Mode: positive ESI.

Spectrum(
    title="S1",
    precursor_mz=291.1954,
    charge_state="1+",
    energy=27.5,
    data={291.1958: (100, "precursor"), 93.0705: (58, "C7H9+"), 81.0706: (54, "C6H9+"), 79.0550: (49, "C6H7+"), 273.1850: (42, "C18H25O2+ loss of H2O"), 67.0551: (41, "C5H7+"), 107.0860: (38, "C8H11+"), 91.0548: (35, "C7H7+"), 95.0861: (33, "C7H11+"), 105.0704: (29, "C8H9+")}
)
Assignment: Ion formula C18H27O3+; adduct and structure open. (p = 1.00).

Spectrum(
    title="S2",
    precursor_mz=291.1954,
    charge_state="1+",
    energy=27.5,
    data={151.0755: (100, "C9H11O2+"), 163.0391: (70, "C9H7O3+"), 207.1381: (67, "C13H19O2+ loss of C5H8O"), 291.1954: (66, "precursor"), 123.0807: (35, "C8H11O+"), 111.0809: (28, "C7H11O+"), 189.1274: (26, "C13H17O+"), 233.1538: (23, "C15H21O2+ loss of C3H6O"), 145.1013: (16, "C11H13+"), 197.1171: (16, "C11H17O3+ loss of C7H10")}
)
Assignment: Ion formula C18H27O3+; adduct and structure open. (p = 0.99).

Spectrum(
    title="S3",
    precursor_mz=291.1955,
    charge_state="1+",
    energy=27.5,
    data={151.0755: (100, "C9H11O2+"), 291.1957: (70, "precursor"), 207.1382: (66, "C13H19O2+ loss of C5H8O"), 233.1538: (51, "C15H21O2+ loss of C3H6O"), 111.0809: (41, "C7H11O+"), 123.0808: (35, "C8H11O+"), 189.1275: (28, "C13H17O+"), 95.0861: (17, "C7H11+"), 191.1431: (16, "C13H19O+"), 197.1173: (15, "C11H17O3+ loss of C7H10")}
)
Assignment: Ion formula C18H27O3+; adduct and structure open. (p = 0.99).

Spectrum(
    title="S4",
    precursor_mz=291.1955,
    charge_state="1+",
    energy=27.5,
    data={291.1955: (100, "precursor"), 151.0755: (70, "C9H11O2+"), 81.0706: (63, "C6H9+"), 131.0857: (63, "C10H11+"), 145.1014: (59, "C11H13+"), 91.0549: (58, "C7H7+"), 273.1850: (58, "C18H25O2+ loss of H2O"), 93.0705: (56, "C7H9+"), 105.0704: (55, "C8H9+"), 79.0550: (54, "C6H7+")}
)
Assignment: Ion formula C18H27O3+; adduct and structure open. (p = 1.00).

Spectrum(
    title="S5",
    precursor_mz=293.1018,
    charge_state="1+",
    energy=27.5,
    data={147.0441: (100, "C9H7O2+"), 119.0495: (20, "C8H7O+"), 91.0549: (8, "C7H7+"), 275.0913: (5, "C15H15O5+ loss of H2O"), 107.0496: 3, 275.2013: 2, 201.0555: 2, 81.0705: 2}
)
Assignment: Ion formula C15H17O6+; adduct and structure open. (p = 0.99).

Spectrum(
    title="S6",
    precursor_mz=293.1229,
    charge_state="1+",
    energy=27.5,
    data={85.0291: (100, "C4H5O2+"), 71.0500: (36, "C4H7O+"), 129.0548: (31, "C6H9O3+"), 83.0498: (27, "C5H7O+"), 111.0445: (26, "C6H7O2+"), 153.0547: (16, "C8H9O3+"), 147.0652: (14, "C6H11O4+"), 57.0344: (13, "C3H5O+"), 147.0441: (12, "C9H7O2+"), 239.0913: (12, "C12H15O5+ loss of 3 H2O")}
)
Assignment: Ion formula C12H21O8+; adduct and structure open. (p = 1.00).

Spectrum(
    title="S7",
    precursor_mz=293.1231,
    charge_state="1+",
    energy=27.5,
    data={85.0291: (100, "C4H5O2+"), 71.0500: (36, "C4H7O+"), 83.0499: (30, "C5H7O+"), 129.0548: (29, "C6H9O3+"), 111.0445: (26, "C6H7O2+"), 275.2006: 20, 153.0546: (17, "C8H9O3+"), 107.0861: (15, "C8H11+"), 147.0652: (14, "C6H11O4+"), 57.0344: (14, "C3H5O+")}
)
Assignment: Ion formula C12H21O8+; adduct and structure open. (p = 0.99).

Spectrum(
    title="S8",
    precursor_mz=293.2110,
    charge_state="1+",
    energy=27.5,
    data={275.2007: (100, "C18H27O2+ loss of H2O"), 81.0706: (57, "C6H9+"), 107.0860: (52, "C8H11+"), 79.0549: (43, "C6H7+"), 67.0550: (41, "C5H7+"), 105.0703: (37, "C8H9+"), 93.0704: (31, "C7H9+"), 293.2108: (31, "precursor"), 95.0861: (29, "C7H11+"), 91.0548: (28, "C7H7+")}
)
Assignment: Ion formula C18H29O3+; adduct and structure open. (p = 1.00).

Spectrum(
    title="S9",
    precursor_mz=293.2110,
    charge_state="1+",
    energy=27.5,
    data={107.0860: (100, "C8H11+"), 275.2007: (86, "C18H27O2+ loss of H2O"), 79.0549: (46, "C6H7+"), 293.2111: (37, "precursor"), 105.0703: (32, "C8H9+"), 91.0548: (29, "C7H7+"), 81.0706: (28, "C6H9+"), 67.0551: (26, "C5H7+"), 55.0551: (25, "C4H7+"), 93.0705: (24, "C7H9+")}
)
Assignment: Ion formula C18H29O3+; adduct and structure open. Likely class: Fatty Acyls. (p = 0.99).

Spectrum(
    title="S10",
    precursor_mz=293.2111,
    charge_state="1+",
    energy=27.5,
    data={275.2008: (100, "C18H27O2+ loss of H2O"), 237.1122: 71, 107.0860: (59, "C8H11+"), 79.0550: (47, "C6H7+"), 81.0706: (45, "C6H9+"), 105.0703: (43, "C8H9+"), 93.0705: (41, "C7H9+"), 209.1174: (39, "C12H17O3+ loss of C6H12"), 91.0548: (37, "C7H7+"), 67.0551: (35, "C5H7+")}
)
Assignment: Ion formula C18H29O3+; adduct and structure open. (p = 1.00).

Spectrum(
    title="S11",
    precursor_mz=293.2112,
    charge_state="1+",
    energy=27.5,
    data={293.2113: (100, "precursor"), 275.2007: (88, "C18H27O2+ loss of H2O"), 81.0706: (61, "C6H9+"), 67.0551: (61, "C5H7+"), 137.0963: (54, "C9H13O+"), 95.0861: (44, "C7H11+"), 93.0705: (40, "C7H9+"), 79.0549: (36, "C6H7+"), 105.0704: (35, "C8H9+"), 107.0860: (34, "C8H11+")}
)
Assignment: Ion formula C18H29O3+; adduct and structure open. Likely class: Fatty Acyls. (p = 1.00).

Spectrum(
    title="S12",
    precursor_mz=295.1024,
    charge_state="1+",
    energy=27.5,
    data={69.0343: (100, "C4H5O+"), 115.0394: (87, "C5H7O3+"), 97.0290: (77, "C5H5O2+"), 85.0291: (73, "C4H5O2+"), 73.0292: (56, "C3H5O2+"), 133.0497: (53, "C5H9O4+"), 57.0344: (43, "C3H5O+"), 87.0447: (35, "C4H7O2+"), 145.0496: (26, "C6H9O4+"), 127.0393: (16, "C6H7O3+")}
)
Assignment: Ion formula C11H19O9+; adduct and structure open. (p = 1.00).

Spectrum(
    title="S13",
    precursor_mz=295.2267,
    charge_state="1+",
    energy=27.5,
    data={277.2163: (100, "C18H29O2+ loss of H2O"), 81.0706: (50, "C6H9+"), 81.0342: (50, "C5H5O+"), 67.0551: (45, "C5H7+"), 151.1118: (42, "C10H15O+"), 69.0707: (40, "C5H9+"), 93.0705: (36, "C7H9+"), 79.0550: (30, "C6H7+"), 95.0497: (29, "C6H7O+"), 95.0861: (27, "C7H11+")}
)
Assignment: Ion formula C18H31O3+; adduct and structure open. (p = 1.00).

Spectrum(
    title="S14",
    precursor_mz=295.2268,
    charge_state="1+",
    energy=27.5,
    data={277.2165: (100, "C18H29O2+ loss of H2O"), 81.0706: (78, "C6H9+"), 67.0551: (78, "C5H7+"), 93.0705: (56, "C7H9+"), 55.0552: (56, "C4H7+"), 295.2277: (51, "precursor"), 95.0862: (49, "C7H11+"), 79.0549: (44, "C6H7+"), 107.0861: (42, "C8H11+"), 71.0863: (39, "C5H11+")}
)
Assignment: Ion formula C18H31O3+; adduct and structure open. (p = 1.00).

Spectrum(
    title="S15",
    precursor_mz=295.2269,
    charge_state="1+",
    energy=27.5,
    data={277.2164: (100, "C18H29O2+ loss of H2O"), 67.0551: (54, "C5H7+"), 81.0706: (47, "C6H9+"), 295.2270: (44, "precursor"), 93.0705: (36, "C7H9+"), 95.0861: (36, "C7H11+"), 79.0549: (34, "C6H7+"), 55.0551: (33, "C4H7+"), 91.0548: (28, "C7H7+"), 69.0707: (25, "C5H9+")}
)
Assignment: Ion formula C18H31O3+; adduct and structure open. (p = 1.00).

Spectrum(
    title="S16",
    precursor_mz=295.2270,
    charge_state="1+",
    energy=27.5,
    data={277.2167: (100, "C18H29O2+ loss of H2O"), 295.2268: (88, "precursor"), 81.0706: (86, "C6H9+"), 67.0551: (82, "C5H7+"), 93.0705: (69, "C7H9+"), 55.0552: (65, "C4H7+"), 95.0861: (57, "C7H11+"), 79.0550: (57, "C6H7+"), 111.0809: (49, "C7H11O+"), 83.0863: (48, "C6H11+")}
)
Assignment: Ion formula C18H31O3+; adduct and structure open. (p = 1.00).

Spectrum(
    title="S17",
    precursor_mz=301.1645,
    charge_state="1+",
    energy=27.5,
    data={227.1280: (100, "C12H19O4+ loss of C3H6O2"), 283.1539: (55, "C15H23O5+ loss of H2O"), 163.1118: (52, "C11H15O+"), 135.1170: (37, "C10H15+"), 93.0705: (34, "C7H9+"), 95.0862: (32, "C7H11+"), 286.0476: 28, 145.1013: (23, "C11H13+"), 107.0860: (22, "C8H11+"), 79.0550: (21, "C6H7+")}
)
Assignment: Ion C15H25O6+, likely [M+H]+ of C15H24O6; structure open. (p = 0.73).

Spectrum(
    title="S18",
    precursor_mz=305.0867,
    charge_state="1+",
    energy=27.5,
    data={85.0291: (100, "C4H5O2+"), 83.0499: (27, "C5H7O+"), 111.0446: (19, "C6H7O2+"), 129.0549: (16, "C6H9O3+"), 71.0500: (16, "C4H7O+"), 157.0497: (13, "C7H9O4+"), 57.0344: (12, "C3H5O+"), 201.0392: (11, "C8H9O6+"), 71.0136: (11, "C3H3O2+"), 95.0497: (10, "C6H7O+")}
)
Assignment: Ion formula C12H17O9+; adduct and structure open. (p = 0.99).

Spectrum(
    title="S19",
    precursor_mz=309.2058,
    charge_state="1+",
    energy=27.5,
    data={113.0601: (100, "C6H9O2+"), 291.1955: (47, "C18H27O3+ loss of H2O"), 95.0497: (38, "C6H7O+"), 109.0652: (38, "C7H9O+"), 57.0344: (33, "C3H5O+"), 85.0655: (32, "C5H9O+"), 135.0806: (29, "C9H11O+"), 67.0551: (29, "C5H7+"), 163.0390: (21, "C9H7O3+"), 79.0549: (16, "C6H7+")}
)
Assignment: Ion formula C18H29O4+; adduct and structure open. (p = 0.97).

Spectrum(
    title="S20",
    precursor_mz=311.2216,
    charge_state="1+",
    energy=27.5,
    data={293.2111: (100, "C18H29O3+ loss of H2O"), 275.2005: (77, "C18H27O2+ loss of 2 H2O"), 81.0705: (77, "C6H9+"), 67.0551: (73, "C5H7+"), 109.1015: (69, "C8H13+"), 133.1014: (69, "C10H13+"), 105.0703: (50, "C8H9+"), 107.0860: (50, "C8H11+"), 95.0860: (48, "C7H11+"), 135.0442: (47, "C8H7O2+")}
)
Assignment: Ion formula C18H31O4+; adduct and structure open. (p = 0.99).

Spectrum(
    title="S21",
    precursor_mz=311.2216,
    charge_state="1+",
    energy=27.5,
    data={275.2005: (100, "C18H27O2+ loss of 2 H2O"), 93.0705: (78, "C7H9+"), 81.0706: (73, "C6H9+"), 67.0551: (65, "C5H7+"), 95.0861: (56, "C7H11+"), 69.0707: (49, "C5H9+"), 121.1014: (48, "C9H13+"), 79.0551: (46, "C6H7+"), 91.0548: (44, "C7H7+"), 107.0860: (41, "C8H11+")}
)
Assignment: Ion formula C18H31O4+; adduct and structure open. (p = 1.00).

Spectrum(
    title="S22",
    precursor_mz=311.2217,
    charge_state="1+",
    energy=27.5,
    data={81.0706: (100, "C6H9+"), 209.1174: (98, "C12H17O3+"), 275.2009: (88, "C18H27O2+ loss of 2 H2O"), 237.1122: 77, 67.0551: (64, "C5H7+"), 95.0861: (50, "C7H11+"), 93.0704: (49, "C7H9+"), 105.0704: (48, "C8H9+"), 293.2114: (48, "C18H29O3+ loss of H2O"), 133.1015: (47, "C10H13+")}
)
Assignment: Ion formula C18H31O4+; adduct and structure open. (p = 1.00).

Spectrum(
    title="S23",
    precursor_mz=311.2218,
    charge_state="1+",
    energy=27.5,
    data={293.2111: (100, "C18H29O3+ loss of H2O"), 209.1174: (19, "C12H17O3+"), 237.1124: 17, 55.0551: (10, "C4H7+"), 97.1018: (9, "C7H13+"), 71.0863: (7, "C5H11+"), 81.0707: (7, "C6H9+"), 67.0551: (6, "C5H7+"), 57.0708: (5, "C4H9+"), 255.1229: 5}
)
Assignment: Ion C18H31O4+, likely [M+H]+ of C18H30O4; structure open. (p = 0.72).

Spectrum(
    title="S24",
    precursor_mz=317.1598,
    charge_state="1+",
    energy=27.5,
    data={155.1067: (100, "C9H15O2+"), 95.0861: (43, "C7H11+"), 85.0291: (32, "C4H5O2+"), 93.0705: (13, "C7H9+"), 69.0343: (13, "C4H5O+"), 97.0289: (11, "C5H5O2+"), 127.0392: (8, "C6H7O3+"), 145.0497: (6, "C6H9O4+"), 203.0528: 6, 137.0958: (6, "C9H13O+")}
)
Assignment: Ion C15H25O7+, likely [M+H]+ of C15H24O7; structure open. (p = 0.91).

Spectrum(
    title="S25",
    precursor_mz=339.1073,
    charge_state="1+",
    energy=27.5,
    data={177.0547: (100, "C10H9O3+"), 145.0285: (52, "C9H5O2+"), 321.0966: 20, 117.0338: (20, "C8H5O+"), 81.0342: (15, "C5H5O+"), 149.0598: (9, "C9H9O2+"), 69.0343: (6, "C4H5O+"), 89.0390: (5, "C7H5+"), 109.0290: (5, "C6H5O2+"), 307.0956: 5}
)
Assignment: Ion formula C16H19O8+; adduct and structure open. (p = 1.00).

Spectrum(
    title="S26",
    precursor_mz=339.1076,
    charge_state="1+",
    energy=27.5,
    data={177.0549: (100, "C10H9O3+"), 145.0286: (55, "C9H5O2+"), 321.0973: (21, "C16H17O7+ loss of H2O"), 117.0339: (21, "C8H5O+"), 81.0343: (14, "C5H5O+"), 149.0601: (8, "C9H9O2+"), 89.0393: (7, "C7H5+"), 69.0344: (6, "C4H5O+"), 109.0289: (6, "C6H5O2+"), 85.0291: (5, "C4H5O2+")}
)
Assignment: Ion formula C16H19O8+; adduct and structure open. Likely class: Cinnamic acids and derivatives. (p = 1.00).

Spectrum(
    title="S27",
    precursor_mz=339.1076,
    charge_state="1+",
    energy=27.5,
    data={177.0548: (100, "C10H9O3+"), 145.0286: (54, "C9H5O2+"), 117.0339: (19, "C8H5O+"), 321.0970: (17, "C16H17O7+ loss of H2O"), 147.0441: (14, "C9H7O2+"), 81.0342: (12, "C5H5O+"), 149.0598: (7, "C9H9O2+"), 89.0392: (6, "C7H5+"), 339.1095: (6, "precursor"), 85.0291: (5, "C4H5O2+")}
)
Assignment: Ion formula C16H19O8+; adduct and structure open. Likely class: Cinnamic acids and derivatives. (p = 1.00).

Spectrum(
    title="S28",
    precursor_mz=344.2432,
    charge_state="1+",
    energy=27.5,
    data={93.0704: (100, "C7H9+"), 79.0551: (91, "C6H7+"), 55.0551: (85, "C4H7+"), 67.0550: (75, "C5H7+"), 81.0706: (62, "C6H9+"), 97.1016: (61, "C7H13+"), 189.1118: (60, "C9H17O4+"), 125.0964: (48, "C8H13O+"), 107.0859: (46, "C8H11+"), 113.0602: (45, "C6H9O2+")}
)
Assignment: Ion formula C18H34NO5+; adduct and structure open. (p = 1.00).

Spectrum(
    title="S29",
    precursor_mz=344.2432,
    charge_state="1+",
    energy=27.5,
    data={81.0706: (100, "C6H9+"), 79.0550: (61, "C6H7+"), 67.0551: (56, "C5H7+"), 93.0705: (55, "C7H9+"), 69.0707: (50, "C5H9+"), 95.0862: (43, "C7H11+"), 71.0500: (41, "C4H7O+"), 123.0807: (40, "C8H11O+"), 109.0653: (40, "C7H9O+"), 107.0860: (37, "C8H11+")}
)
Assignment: Ion C18H34NO5+, likely [M+NH4]+ of C18H30O5; structure open. (p = 0.95).

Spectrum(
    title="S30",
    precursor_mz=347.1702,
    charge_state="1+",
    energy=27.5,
    data={185.1173: (100, "C10H17O3+"), 167.1069: (73, "C10H15O2+"), 93.0705: (62, "C7H9+"), 121.1015: (53, "C9H13+"), 81.0707: (35, "C6H9+"), 111.0807: (20, "C7H11O+"), 91.0548: (17, "C7H7+"), 95.0861: (17, "C7H11+"), 85.0289: (16, "C4H5O2+"), 137.0595: (15, "C8H9O2+")}
)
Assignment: Ion C16H27O8+, likely [M+H]+ of C16H26O8; structure open. (p = 0.95).

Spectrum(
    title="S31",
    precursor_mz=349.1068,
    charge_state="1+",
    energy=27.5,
    data={289.0858: (100, "C19H13O3+ loss of C2H4O2"), 229.0648: (83, "C17H9O+"), 257.0596: 78, 349.1070: (74, "precursor"), 285.0546: 70, 317.0807: (65, "C20H13O4+ loss of CH4O"), 202.0777: (42, "C16H10+•"), 201.0700: (24, "C16H9+"), 230.0723: (23, "C17H10O+•"), 105.0703: (21, "C8H9+")}
)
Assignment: Ion formula C21H17O5+; adduct and structure open. (p = 1.00).

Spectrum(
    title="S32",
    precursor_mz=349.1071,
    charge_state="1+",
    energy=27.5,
    data={289.0859: (100, "C19H13O3+ loss of C2H4O2"), 349.1071: (92, "precursor"), 229.0647: (82, "C17H9O+"), 257.0598: 70, 317.0809: (65, "C20H13O4+ loss of CH4O"), 285.0547: 62, 202.0778: (49, "C16H10+•"), 230.0727: (24, "C17H10O+•"), 201.0700: (23, "C16H9+"), 303.0656: (19, "C19H11O4+ loss of C2H6O")}
)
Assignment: Ion formula C21H17O5+; adduct and structure open. (p = 1.00).

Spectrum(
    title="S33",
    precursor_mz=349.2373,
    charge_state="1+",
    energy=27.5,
    data={79.0549: (100, "C6H7+"), 349.2372: (89, "precursor"), 105.0703: (82, "C8H9+"), 275.2007: (80, "C18H27O2+ loss of C3H6O2"), 81.0706: (79, "C6H9+"), 93.0705: (77, "C7H9+"), 67.0551: (74, "C5H7+"), 91.0548: (72, "C7H7+"), 289.0860: 66, 107.0860: (65, "C8H11+")}
)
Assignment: Ion formula C21H33O4+; adduct and structure open. (p = 1.00).
Chance of each structure for C21H34O5 [M+H-H2O]+: CCC=CCC1C(=O)C=CC1CCCCCCCC(=O)OCC(O)CO: 38% | other: 62%

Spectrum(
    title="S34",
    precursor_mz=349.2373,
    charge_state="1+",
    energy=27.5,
    data={349.2369: (100, "precursor"), 145.1013: (95, "C11H13+"), 107.0860: (93, "C8H11+"), 79.0550: (89, "C6H7+"), 105.0704: (84, "C8H9+"), 275.2008: (74, "C18H27O2+ loss of C3H6O2"), 91.0548: (74, "C7H7+"), 229.0648: 66, 257.1902: (63, "C18H25O+ loss of C3H8O3"), 67.0551: (62, "C5H7+")}
)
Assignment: Ion formula C21H33O4+; adduct and structure open. (p = 1.00).

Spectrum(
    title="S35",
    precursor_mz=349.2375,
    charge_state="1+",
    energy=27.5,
    data={105.0704: (100, "C8H9+"), 81.0706: (95, "C6H9+"), 275.2009: (87, "C18H27O2+ loss of C3H6O2"), 67.0551: (78, "C5H7+"), 91.0549: (77, "C7H7+"), 69.0707: (77, "C5H9+"), 93.0705: (73, "C7H9+"), 349.2374: (72, "precursor"), 133.1013: (66, "C10H13+"), 95.0862: (66, "C7H11+")}
)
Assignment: Ion formula C21H33O4+; adduct and structure open. (p = 1.00).
Chance of each structure for C21H34O5 [M+H-H2O]+: CCC=CCC1C(=O)C=CC1CCCCCCCC(=O)OCC(O)CO: 38% | other: 62%

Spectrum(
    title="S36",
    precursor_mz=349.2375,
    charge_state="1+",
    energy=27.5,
    data={349.2376: (100, "precursor"), 105.0703: (65, "C8H9+"), 91.0549: (56, "C7H7+"), 93.0705: (51, "C7H9+"), 275.2007: (50, "C18H27O2+ loss of C3H6O2"), 119.0859: (47, "C9H11+"), 145.1013: (46, "C11H13+"), 159.1170: (45, "C12H15+"), 81.0706: (44, "C6H9+"), 79.0550: (43, "C6H7+")}
)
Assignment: Ion formula C21H33O4+; adduct and structure open. (p = 1.00).

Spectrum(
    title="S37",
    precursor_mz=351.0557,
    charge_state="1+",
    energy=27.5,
    data={85.0291: (100, "C4H5O2+"), 129.0184: (40, "C5H5O4+"), 141.0183: (38, "C6H5O4+"), 95.0133: (23, "C5H3O2+"), 157.0133: (17, "C6H5O5+"), 139.0026: 16, 68.9979: (12, "C3HO2+"), 71.0136: (11, "C3H3O2+"), 147.0289: (11, "C5H7O5+"), 111.0080: (10, "C5H3O3+")}
)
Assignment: Ion formula C12H15O12+; adduct and structure open. (p = 0.99).

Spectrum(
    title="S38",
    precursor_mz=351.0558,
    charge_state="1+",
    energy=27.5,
    data={85.0291: (100, "C4H5O2+"), 129.0185: (38, "C5H5O4+"), 141.0183: (38, "C6H5O4+"), 95.0133: (26, "C5H3O2+"), 139.0026: 18, 68.9979: (17, "C3HO2+"), 157.0132: (15, "C6H5O5+"), 71.0136: (13, "C3H3O2+"), 111.0081: (12, "C5H3O3+"), 147.0289: (9, "C5H7O5+")}
)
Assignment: Ion formula C12H15O12+; adduct and structure open. (p = 0.99).

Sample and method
Species named by the depositors: Gardenia jasminoides
Instrument: Q Exactive
Dataset: Reference metabolome of Gardenia jasminoides, several tissues, redundant spectra removed
